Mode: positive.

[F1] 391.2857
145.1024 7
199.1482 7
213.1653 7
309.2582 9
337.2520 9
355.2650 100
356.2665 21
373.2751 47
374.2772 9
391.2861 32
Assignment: The ion is C24H39O4+. Class: Steroids and steroid derivatives. Confidence 1.00. Elutes at 4.7 min.
Peaks:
m/z 199.1482 C15H19+
m/z 309.2582 C23H33+ loss of CH6O4
m/z 337.2520 C24H33O+ loss of 3 H2O
m/z 355.2650 C24H35O2+ loss of 2 H2O
m/z 373.2751 C24H37O3+ loss of H2O
m/z 391.2861 C24H39O4+ precursor

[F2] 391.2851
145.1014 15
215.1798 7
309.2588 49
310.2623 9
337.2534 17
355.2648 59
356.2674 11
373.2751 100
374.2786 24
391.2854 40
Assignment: 12-Ketolithocholic acid, C24H38O4, [M+H]+, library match (level 2). SMILES CC(CCC(=O)O)C1CCC2C3CCC4CC(O)CCC4(C)C3CC(=O)C12C. Elutes at 6.3 min.
Peaks:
m/z 145.1014 C11H13+
m/z 215.1798 C16H23+
m/z 309.2588 C23H33+ loss of CH6O4
m/z 337.2534 C24H33O+ loss of 3 H2O
m/z 355.2648 C24H35O2+ loss of 2 H2O
m/z 373.2751 C24H37O3+ loss of H2O
m/z 391.2854 C24H39O4+ precursor

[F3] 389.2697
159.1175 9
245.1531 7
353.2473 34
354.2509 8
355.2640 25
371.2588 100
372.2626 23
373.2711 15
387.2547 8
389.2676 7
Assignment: The ion is C24H37O4+. May be an in-source fragment. Confidence 1.00. Elutes at 4.6 min.
Peaks:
m/z 159.1175 C12H15+
m/z 245.1531 C16H21O2+
m/z 353.2473 C24H33O2+ loss of 2 H2O
m/z 371.2588 C24H35O3+ loss of H2O
m/z 389.2676 C24H37O4+ precursor

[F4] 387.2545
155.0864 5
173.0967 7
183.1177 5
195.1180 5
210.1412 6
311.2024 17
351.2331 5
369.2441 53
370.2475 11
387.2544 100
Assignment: The ion is C24H35O4+. Confidence 1.00. Elutes at 5.9 min.
Peaks:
m/z 155.0864 C12H11+
m/z 173.0967 C12H13O+
m/z 183.1177 C14H15+
m/z 195.1180 C15H15+
m/z 210.1412 C16H18+•
m/z 311.2024 C21H27O2+ loss of C3H8O2
m/z 351.2331 C24H31O2+ loss of 2 H2O
m/z 369.2441 C24H33O3+ loss of H2O
m/z 387.2544 C24H35O4+ precursor

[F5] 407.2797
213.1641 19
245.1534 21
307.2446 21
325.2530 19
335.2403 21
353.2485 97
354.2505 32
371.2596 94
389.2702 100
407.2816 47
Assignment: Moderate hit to 3-alpha-7-beta-12-keto, CC(CCC(=O)O)C1CCC2C3C(O)CC4CC(O)CCC4(C)C3CC(=O)C12C; C24H38O5 as [M+H]+. The formula is firmer than the structure. Elutes at 5.3 min.
Peaks:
m/z 213.1641 C16H21+
m/z 245.1534 C16H21O2+
m/z 325.2530 C23H33O+ loss of CH6O4
m/z 353.2485 C24H33O2+ loss of 3 H2O
m/z 371.2596 C24H35O3+ loss of 2 H2O
m/z 389.2702 C24H37O4+ loss of H2O
m/z 407.2816 C24H39O5+ precursor

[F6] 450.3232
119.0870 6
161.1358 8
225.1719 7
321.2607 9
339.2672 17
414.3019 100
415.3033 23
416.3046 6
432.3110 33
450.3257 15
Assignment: [M+H]+ of C26H43NO5: Glycoursodeoxycholic acid, CC(CCC(=O)NCC(=O)O)C1CCC2C3C(O)CC4CC(O)CCC4(C)C3CCC12C, or an isomer much like it. Confidence 0.94. Elutes at 6.0 min.
Peaks:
m/z 339.2672 C24H35O+
m/z 414.3019 C26H40NO3+ loss of 2 H2O
m/z 432.3110 C26H42NO4+ loss of H2O
m/z 450.3257 C26H44NO5+ precursor

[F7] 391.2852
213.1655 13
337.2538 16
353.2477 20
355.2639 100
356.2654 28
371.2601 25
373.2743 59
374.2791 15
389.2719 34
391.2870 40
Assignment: The ion is C24H39O4+. Class: Steroids and steroid derivatives. Confidence 1.00. Elutes at 4.8 min.
Peaks:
m/z 337.2538 C24H33O+ loss of 3 H2O
m/z 355.2639 C24H35O2+ loss of 2 H2O
m/z 373.2743 C24H37O3+ loss of H2O
m/z 391.2870 C24H39O4+ precursor

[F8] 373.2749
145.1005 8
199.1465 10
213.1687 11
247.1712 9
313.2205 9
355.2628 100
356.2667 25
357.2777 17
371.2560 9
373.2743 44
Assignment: The ion is C24H37O3+. Confidence 0.99. Elutes at 6.4 min.
Peaks:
m/z 145.1005 C11H13+
m/z 355.2628 C24H35O2+ loss of H2O
m/z 373.2743 C24H37O3+ precursor

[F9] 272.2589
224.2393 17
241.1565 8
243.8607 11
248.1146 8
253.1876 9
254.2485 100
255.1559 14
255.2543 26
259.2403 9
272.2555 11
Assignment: The ion is C16H34NO2+. Confidence 0.98. Elutes at 6.1 min.
Peaks:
m/z 254.2485 C16H32NO+ loss of H2O
m/z 272.2555 C16H34NO2+ precursor

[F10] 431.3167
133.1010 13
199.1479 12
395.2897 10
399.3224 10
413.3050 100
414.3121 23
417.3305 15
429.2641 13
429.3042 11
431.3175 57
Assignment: The ion is C27H43O4+. Confidence 0.98. Elutes at 5.0 min.
Peaks:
m/z 133.1010 C10H13+
m/z 199.1479 C15H19+
m/z 413.3050 C27H41O3+ loss of H2O
m/z 414.3121 C27H42O3+•
m/z 431.3175 C27H43O4+ precursor

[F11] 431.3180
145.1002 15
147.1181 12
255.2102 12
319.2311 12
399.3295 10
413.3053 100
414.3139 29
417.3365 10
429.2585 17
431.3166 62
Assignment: The ion is C27H43O4+. Confidence 0.99. Elutes at 5.0 min.
Peaks:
m/z 145.1002 C11H13+
m/z 255.2102 C19H27+
m/z 413.3053 C27H41O3+ loss of H2O
m/z 414.3139 C27H42O3+•
m/z 431.3166 C27H43O4+ precursor

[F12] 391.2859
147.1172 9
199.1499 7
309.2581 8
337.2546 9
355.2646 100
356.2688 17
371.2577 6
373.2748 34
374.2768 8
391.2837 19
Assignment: The ion is C24H39O4+. Confidence 1.00. Elutes at 4.7 min.
Peaks:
m/z 147.1172 C11H15+
m/z 309.2581 C23H33+ loss of CH6O4
m/z 337.2546 C24H33O+ loss of 3 H2O
m/z 355.2646 C24H35O2+ loss of 2 H2O
m/z 373.2748 C24H37O3+ loss of H2O
m/z 391.2837 C24H39O4+ precursor

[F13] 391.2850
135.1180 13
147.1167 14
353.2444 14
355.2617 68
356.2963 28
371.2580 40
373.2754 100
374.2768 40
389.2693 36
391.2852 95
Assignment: The ion is C24H39O4+. Confidence 1.00. Elutes at 6.1 min.
Peaks:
m/z 147.1167 C11H15+
m/z 355.2617 C24H35O2+ loss of 2 H2O
m/z 373.2754 C24H37O3+ loss of H2O
m/z 391.2852 C24H39O4+ precursor
Structure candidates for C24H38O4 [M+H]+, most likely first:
3a,7k-chenodeoxy-cholic-acid, CC(CCC(=O)O)C1CCC2C3C(=O)CC4CC(O)CCC4(C)C3CCC12C (0.07)
3beta-Hydroxy-11-oxo-5beta-cholan-24-oic Acid, CC(CCC(=O)O)C1CCC2C3CCC4CC(O)CCC4(C)C3C(=O)CC12C (0.05)
12alpha-hydroxy-3-oxo-5beta-cholan-24-oate, CC(CCC(=O)O)C1CCC2C3CCC4CC(=O)CCC4(C)C3CC(O)C12C (0.04)
CC(CCC(=O)O)C1CCC2C3CC(=O)C4CC(O)CCC4(C)C3CCC12C (0.03)
something else (0.81)

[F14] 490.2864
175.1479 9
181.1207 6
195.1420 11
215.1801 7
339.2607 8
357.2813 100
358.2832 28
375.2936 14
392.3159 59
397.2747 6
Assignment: The ion is C24H44NO7S+. Confidence 0.92. Elutes at 5.5 min.
Peaks:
m/z 175.1479 C13H19+
m/z 215.1801 C16H23+
m/z 357.2813 C21H41O2S+
m/z 375.2936 C21H43O3S+
m/z 392.3159 C24H42NO3+ loss of H2O4S
m/z 397.2747 C23H41O3S+ loss of CH3NO4

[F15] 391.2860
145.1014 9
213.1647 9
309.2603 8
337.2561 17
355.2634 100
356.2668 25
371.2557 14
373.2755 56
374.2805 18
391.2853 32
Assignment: The ion is C24H39O4+. Class: Steroids and steroid derivatives. Confidence 1.00. Elutes at 4.6 min.
Peaks:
m/z 145.1014 C11H13+
m/z 213.1647 C16H21+
m/z 355.2634 C24H35O2+ loss of 2 H2O
m/z 373.2755 C24H37O3+ loss of H2O
m/z 391.2853 C24H39O4+ precursor

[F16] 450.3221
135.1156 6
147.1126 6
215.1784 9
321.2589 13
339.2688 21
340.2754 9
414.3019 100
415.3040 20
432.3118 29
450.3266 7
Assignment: Tentative: Glycoursodeoxycholic acid (C26H43NO5, [M+H]+), CC(CCC(=O)NCC(=O)O)C1CCC2C3C(O)CC4CC(O)CCC4(C)C3CCC12C, or a close isomer. Alternative with the same formula: Glycohyodeoxycholic acid (CC(CCC(=O)NCC(=O)O)C1CCC2C3CC(O)C4CC(O)CCC4(C)C3CCC12C). Elutes at 6.0 min.
Peaks:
m/z 215.1784 C16H23+
m/z 321.2589 C24H33+
m/z 339.2688 C24H35O+
m/z 414.3019 C26H40NO3+ loss of 2 H2O
m/z 432.3118 C26H42NO4+ loss of H2O
m/z 450.3266 C26H44NO5+ precursor

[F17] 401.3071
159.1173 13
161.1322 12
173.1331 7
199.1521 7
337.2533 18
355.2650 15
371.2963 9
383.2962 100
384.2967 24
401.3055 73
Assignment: The ion is C26H41O3+. Class: Steroids and steroid derivatives. Confidence 1.00. Elutes at 6.6 min.
Peaks:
m/z 159.1173 C12H15+
m/z 161.1322 C12H17+
m/z 173.1331 C13H17+
m/z 337.2533 C24H33O+ loss of C2H8O2
m/z 355.2650 C24H35O2+ loss of C2H6O
m/z 371.2963 C25H39O2+ loss of CH2O
m/z 383.2962 C26H39O2+ loss of H2O
m/z 401.3055 C26H41O3+ precursor

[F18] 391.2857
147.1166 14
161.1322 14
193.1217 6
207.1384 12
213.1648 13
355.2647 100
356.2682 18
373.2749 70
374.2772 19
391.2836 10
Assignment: The ion is C24H39O4+. Confidence 1.00. Elutes at 5.7 min.
Peaks:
m/z 147.1166 C11H15+
m/z 161.1322 C12H17+
m/z 193.1217 C12H17O2+
m/z 207.1384 C13H19O2+
m/z 213.1648 C16H21+
m/z 355.2647 C24H35O2+ loss of 2 H2O
m/z 373.2749 C24H37O3+ loss of H2O
m/z 391.2836 C24H39O4+ precursor

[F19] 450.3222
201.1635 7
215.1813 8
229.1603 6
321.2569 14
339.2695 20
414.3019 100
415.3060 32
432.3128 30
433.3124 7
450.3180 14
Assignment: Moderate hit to Glycoursodeoxycholic acid, C1(C(C)CCC(=O)NCC(=O)O)CCC2C3C(O)CC4CC(O)CCC4(C)C3CCC12C; C26H43NO5 as [M+H]+. The formula is firmer than the structure. The isomer Glycohyodeoxycholic acid (CC(CCC(=O)NCC(=O)O)C1CCC2C3CC(O)C4CC(O)CCC4(C)C3CCC12C) fits about as well. Elutes at 6.0 min.
Peaks:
m/z 201.1635 C15H21+
m/z 321.2569 C24H33+
m/z 339.2695 C24H35O+
m/z 414.3019 C26H40NO3+ loss of 2 H2O
m/z 432.3128 C26H42NO4+ loss of H2O
m/z 450.3180 C26H44NO5+ precursor

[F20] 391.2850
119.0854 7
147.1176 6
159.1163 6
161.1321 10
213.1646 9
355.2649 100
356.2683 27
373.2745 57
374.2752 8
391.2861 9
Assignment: The ion is C24H39O4+. Confidence 1.00. Elutes at 5.7 min.
Peaks:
m/z 119.0854 C9H11+
m/z 147.1176 C11H15+
m/z 159.1163 C12H15+
m/z 161.1321 C12H17+
m/z 213.1646 C16H21+
m/z 355.2649 C24H35O2+ loss of 2 H2O
m/z 373.2745 C24H37O3+ loss of H2O
m/z 391.2861 C24H39O4+ precursor

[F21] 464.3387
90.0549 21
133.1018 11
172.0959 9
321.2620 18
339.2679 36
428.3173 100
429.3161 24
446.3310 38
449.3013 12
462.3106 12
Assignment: The ion is C27H46NO5+. Confidence 1.00. Elutes at 6.2 min.
Peaks:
m/z 90.0549 C3H8NO2+
m/z 133.1018 C10H13+
m/z 172.0959 C8H14NO3+
m/z 321.2620 C17H37O5+
m/z 339.2679 C24H35O+
m/z 428.3173 C27H42NO3+ loss of 2 H2O

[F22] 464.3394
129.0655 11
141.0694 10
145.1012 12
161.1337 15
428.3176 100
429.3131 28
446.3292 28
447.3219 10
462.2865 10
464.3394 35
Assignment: The ion is C27H46NO5+. Confidence 0.99. Elutes at 6.2 min.
Peaks:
m/z 141.0694 C11H9+
m/z 145.1012 C11H13+
m/z 428.3176 C27H42NO3+ loss of 2 H2O
m/z 446.3292 C27H44NO4+ loss of H2O
m/z 464.3394 C27H46NO5+ precursor

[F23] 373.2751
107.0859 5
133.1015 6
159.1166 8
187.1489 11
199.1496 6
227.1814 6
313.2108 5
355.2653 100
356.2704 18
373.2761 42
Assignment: The ion is C24H37O3+. Confidence 1.00. Elutes at 6.5 min.
Peaks:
m/z 107.0859 C8H11+
m/z 133.1015 C10H13+
m/z 159.1166 C12H15+
m/z 187.1489 C14H19+
m/z 355.2653 C24H35O2+ loss of H2O
m/z 373.2761 C24H37O3+ precursor

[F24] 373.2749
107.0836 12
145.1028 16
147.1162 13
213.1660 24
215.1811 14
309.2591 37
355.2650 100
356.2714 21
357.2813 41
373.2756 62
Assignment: The ion is C24H37O3+. Class: Steroids and steroid derivatives. Confidence 0.99. Elutes at 6.3 min.
Peaks:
m/z 147.1162 C11H15+
m/z 309.2591 C23H33+ loss of CH2O2 + H2O
m/z 355.2650 C24H35O2+ loss of H2O
m/z 356.2714 C24H36O2+•
m/z 373.2756 C24H37O3+ precursor

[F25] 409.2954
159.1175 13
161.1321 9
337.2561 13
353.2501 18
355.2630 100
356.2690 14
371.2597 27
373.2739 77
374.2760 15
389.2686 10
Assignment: Level 3: C24H40O5 | [M+H]+ | Muricholic acid or isomer | CC(CCC(=O)O)C1CCC2C3C(O)C(O)C4CC(O)CCC4(C)C3CCC12C The isomer cholic acid (CC(CCC(=O)O)C1CCC2C3C(O)CC4CC(O)CCC4(C)C3CC(O)C12C) fits about as well. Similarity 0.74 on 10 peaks. Elutes at 5.5 min.
Peaks:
m/z 159.1175 C12H15+
m/z 161.1321 C12H17+
m/z 355.2630 C24H35O2+ loss of 3 H2O
m/z 373.2739 C24H37O3+ loss of 2 H2O

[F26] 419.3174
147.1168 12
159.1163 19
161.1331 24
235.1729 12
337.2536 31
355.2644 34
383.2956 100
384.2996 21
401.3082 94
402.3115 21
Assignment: C26H43O4+; most likely C26H42O4 as [M+H]+. No structure assigned. Class: Steroids and steroid derivatives. Confidence 0.90. Elutes at 6.6 min.
Peaks:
m/z 147.1168 C11H15+
m/z 159.1163 C12H15+
m/z 161.1331 C12H17+
m/z 337.2536 C24H33O+ loss of C2H10O3
m/z 355.2644 C24H35O2+ loss of C2H8O2
m/z 383.2956 C26H39O2+ loss of 2 H2O

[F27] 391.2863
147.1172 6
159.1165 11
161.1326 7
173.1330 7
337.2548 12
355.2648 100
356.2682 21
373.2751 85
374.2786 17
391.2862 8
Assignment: The ion is C24H39O4+. Class: Steroids and steroid derivatives. May be an in-source fragment. Confidence 1.00. Elutes at 5.1 min.
Peaks:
m/z 147.1172 C11H15+
m/z 159.1165 C12H15+
m/z 161.1326 C12H17+
m/z 173.1330 C13H17+
m/z 355.2648 C24H35O2+ loss of 2 H2O
m/z 373.2751 C24H37O3+ loss of H2O
m/z 391.2862 C24H39O4+ precursor

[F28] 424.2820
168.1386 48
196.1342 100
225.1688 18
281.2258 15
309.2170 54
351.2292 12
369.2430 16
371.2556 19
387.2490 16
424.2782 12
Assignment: C22H38N3O5+; most likely C22H37N3O5 as [M+H]+. No structure assigned. Confidence 0.93. Elutes at 4.8 min.
Peaks:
m/z 168.1386 C10H18NO+
m/z 196.1342 C11H18NO2+
m/z 281.2258 C21H29+
m/z 309.2170 C17H29N2O3+
m/z 351.2292 C19H31N2O4+ loss of C3H7NO
m/z 369.2430 C22H31N3O2+•
m/z 371.2556 C19H35N2O5+ loss of C3H3N
m/z 424.2782 C22H38N3O5+ precursor

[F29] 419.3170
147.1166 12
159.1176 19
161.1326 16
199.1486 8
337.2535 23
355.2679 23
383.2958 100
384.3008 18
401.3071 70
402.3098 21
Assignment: C26H43O4+; most likely C26H42O4 as [M+H]+. No structure assigned. Class: Steroids and steroid derivatives. Confidence 0.90. Elutes at 6.6 min.
Peaks:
m/z 147.1166 C11H15+
m/z 159.1176 C12H15+
m/z 161.1326 C12H17+
m/z 199.1486 C15H19+
m/z 337.2535 C24H33O+ loss of C2H10O3
m/z 383.2958 C26H39O2+ loss of 2 H2O
m/z 401.3071 C26H41O3+ loss of H2O

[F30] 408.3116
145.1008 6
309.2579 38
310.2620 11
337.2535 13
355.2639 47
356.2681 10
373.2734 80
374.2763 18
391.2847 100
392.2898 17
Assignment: Level 3: C24H38O4 | [M+NH4]+ | 12-Ketolithocholic acid or isomer | C12CCC3CC(O)CCC3(C)C1CC(=O)C1(C)C(C(C)CCC(=O)O)CCC21. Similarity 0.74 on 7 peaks. Elutes at 6.3 min.
Peaks:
m/z 309.2579 C23H33+ loss of CH9NO4
m/z 337.2535 C24H33O+ loss of H9NO3
m/z 355.2639 C24H35O2+ loss of 2 H2O + NH3
m/z 373.2734 C24H37O3+ loss of H2O + NH3
m/z 391.2847 C24H39O4+ loss of NH3

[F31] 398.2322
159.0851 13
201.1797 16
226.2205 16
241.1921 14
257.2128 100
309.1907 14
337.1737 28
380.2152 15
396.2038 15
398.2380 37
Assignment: LPE 12:0, C17H36NO7P, [M+H]+; lysophosphatidylethanolamine by its class-specific fragments. Elutes at 5.8 min.

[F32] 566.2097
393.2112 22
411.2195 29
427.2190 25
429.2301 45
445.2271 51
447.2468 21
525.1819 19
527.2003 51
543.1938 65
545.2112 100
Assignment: Unassigned. Elutes at 4.6 min.

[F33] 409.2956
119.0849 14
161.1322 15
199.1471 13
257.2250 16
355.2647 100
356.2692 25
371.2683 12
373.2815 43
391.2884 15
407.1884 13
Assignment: The ion is C24H41O5+. Confidence 0.99. Elutes at 5.8 min.
Peaks:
m/z 119.0849 C9H11+
m/z 161.1322 C12H17+
m/z 199.1471 C15H19+
m/z 257.2250 C19H29+
m/z 355.2647 C24H35O2+ loss of 3 H2O
Structure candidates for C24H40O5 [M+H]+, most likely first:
1,3,12-Trihydroxycholan-24-oic acid, CC(CCC(=O)O)C1CCC2C3CCC4CC(O)CC(O)C4(C)C3CC(O)C12C (0.04)
Muricholic acid, CC(CCC(=O)O)C1CCC2C3C(O)C(O)C4CC(O)CCC4(C)C3CCC12C (0.04)
cholic acid, CC(CCC(=O)O)C1CCC2C3C(O)CC4CC(O)CCC4(C)C3CC(O)C12C (0.03)
something else (0.89)

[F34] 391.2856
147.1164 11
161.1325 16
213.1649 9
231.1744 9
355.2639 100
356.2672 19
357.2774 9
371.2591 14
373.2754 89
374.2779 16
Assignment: The ion is C24H39O4+. Class: Steroids and steroid derivatives. Confidence 1.00. Elutes at 5.6 min.
Peaks:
m/z 147.1164 C11H15+
m/z 161.1325 C12H17+
m/z 213.1649 C16H21+
m/z 231.1744 C16H23O+
m/z 355.2639 C24H35O2+ loss of 2 H2O
m/z 373.2754 C24H37O3+ loss of H2O

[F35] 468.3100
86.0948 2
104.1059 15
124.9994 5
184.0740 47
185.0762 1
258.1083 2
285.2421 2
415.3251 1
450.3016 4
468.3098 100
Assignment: lysophosphatidylcholine; LPC 14:0; C22H46NO7P; [M+H]+. Elutes at 6.7 min.
Peaks:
m/z 124.9994 C2H6O4P+
m/z 184.0740 C5H15NO4P+
m/z 285.2421 C17H33O3+
m/z 468.3098 C22H47NO7P+ precursor

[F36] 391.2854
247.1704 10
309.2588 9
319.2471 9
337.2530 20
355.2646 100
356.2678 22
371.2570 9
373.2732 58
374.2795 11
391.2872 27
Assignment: The ion is C24H39O4+. Confidence 1.00. Elutes at 4.7 min.
Peaks:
m/z 247.1704 C16H23O2+
m/z 309.2588 C23H33+ loss of CH6O4
m/z 337.2530 C24H33O+ loss of 3 H2O
m/z 355.2646 C24H35O2+ loss of 2 H2O
m/z 373.2732 C24H37O3+ loss of H2O
m/z 391.2872 C24H39O4+ precursor

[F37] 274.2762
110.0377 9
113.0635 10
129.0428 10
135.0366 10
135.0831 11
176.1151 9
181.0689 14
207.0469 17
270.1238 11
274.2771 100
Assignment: Unassigned. Elutes at 5.9 min.

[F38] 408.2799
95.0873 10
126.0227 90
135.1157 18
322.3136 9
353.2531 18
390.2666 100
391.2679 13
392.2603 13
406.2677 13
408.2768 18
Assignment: The ion is C20H42NO5S+. Confidence 0.95. Elutes at 6.6 min.
Peaks:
m/z 126.0227 C2H8NO3S+
m/z 390.2666 C20H40NO4S+ loss of H2O
m/z 408.2768 C20H42NO5S+ precursor
Structure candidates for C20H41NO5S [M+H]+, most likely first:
CCCCCCCCCCCCCCCC(O)CC(=O)NCCS(=O)(=O)O (in silico) (0.11)
something else (0.89)

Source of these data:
Sample origin: Mus musculus
Instrument: maXis
Preparation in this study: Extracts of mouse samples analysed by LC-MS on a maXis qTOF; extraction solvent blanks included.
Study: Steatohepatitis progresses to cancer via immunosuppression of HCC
